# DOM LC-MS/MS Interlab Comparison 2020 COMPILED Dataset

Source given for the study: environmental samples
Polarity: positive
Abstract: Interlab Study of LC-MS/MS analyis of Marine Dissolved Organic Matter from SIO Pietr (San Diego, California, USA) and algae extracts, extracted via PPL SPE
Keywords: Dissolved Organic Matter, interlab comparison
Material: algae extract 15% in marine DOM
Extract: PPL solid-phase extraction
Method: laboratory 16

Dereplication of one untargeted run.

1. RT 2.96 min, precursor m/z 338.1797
{"ms2": {"70.029": [103, "C3H4NO+"], "74.060": [138, "C3H8NO+"], "82.065": [54, "C5H8N+"], "83.049": [60, "C5H7O+"], "84.044": [105, "C4H6NO+"], "85.028": [98, "C4H5O2+"], "86.096": [46, "C5H12N+"], "87.044": [115, "C4H7O2+"], "88.075": [52, "C4H10NO+"], "98.060": [75, "C5H8NO+"], "100.075": [71, "C5H10NO+"], "101.059": [97, "C5H9O2+"], "110.060": [57, "C6H8NO+"], "111.044": [55, "C6H7O2+"], "128.070": [164, "C6H10NO2+"], "130.086": [172, "C6H12NO2+"], "142.086": [69, "C7H12NO2+"], "146.080": [999, "C6H12NO3+"], "160.096": [383, "C7H14NO3+"], "288.143": [75, "C13H22NO6+"], "306.153": [309, "C13H24NO7+"], "320.115": 89}}
ID: Ion C14H28NO8+, likely [M+H]+ of C14H27NO8; structure open. Likely class: Organooxygen compounds.

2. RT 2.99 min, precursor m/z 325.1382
{"ms2": {"70.065": [39, "C4H8N+"], "84.044": [38, "C4H6NO+"], "124.075": [38, "C7H10NO+"], "136.075": [36, "C8H10NO+"], "140.070": [49, "C7H10NO2+"], "168.065": [45, "C8H10NO3+"], "218.116": [41, "C13H16NO2+"], "237.087": [80, "C11H13N2O4+"], "261.124": [44, "C14H17N2O3+"], "262.106": [66, "C14H16NO4+"], "265.118": [32, "C13H17N2O4+"], "279.095": 31, "279.132": [94, "C14H19N2O4+"], "280.117": [43, "C14H18NO5+"], "283.074": 51, "289.117": [168, "C15H17N2O4+"], "290.101": [34, "C15H16NO5+"], "307.090": 82, "307.127": [331, "C15H19N2O5+"], "307.164": 31, "308.112": [67, "C15H18NO6+"], "325.138": [999, "C15H21N2O6+ precursor"]}}
ID: Ion formula C15H21N2O6+; adduct and structure open.

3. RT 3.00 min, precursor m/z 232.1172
{"ms2": {"59.049": [189, "C3H7O+"], "75.044": [115, "C3H7O2+"], "83.049": [124, "C5H7O+"], "84.044": [999, "C4H6NO+"], "85.028": [854, "C4H5O2+"], "86.096": [279, "C5H12N+"], "87.099": 190, "89.059": [319, "C4H9O2+"], "98.059": [245, "C5H8NO+"], "99.043": [238, "C5H7O2+"], "111.043": [212, "C6H7O2+"], "112.075": [131, "C6H10NO+"], "126.054": [996, "C6H8NO2+"], "128.070": [129, "C6H10NO2+"], "138.054": [271, "C7H8NO2+"], "140.070": [464, "C7H10NO2+"], "152.070": [180, "C8H10NO2+"], "154.049": [361, "C7H8NO3+"], "155.069": [123, "C8H11O3+"], "168.065": [120, "C8H10NO3+"], "182.080": [165, "C9H12NO3+"], "214.106": [115, "C10H16NO4+"]}}
ID: Ion formula C10H18NO5+; adduct and structure open.
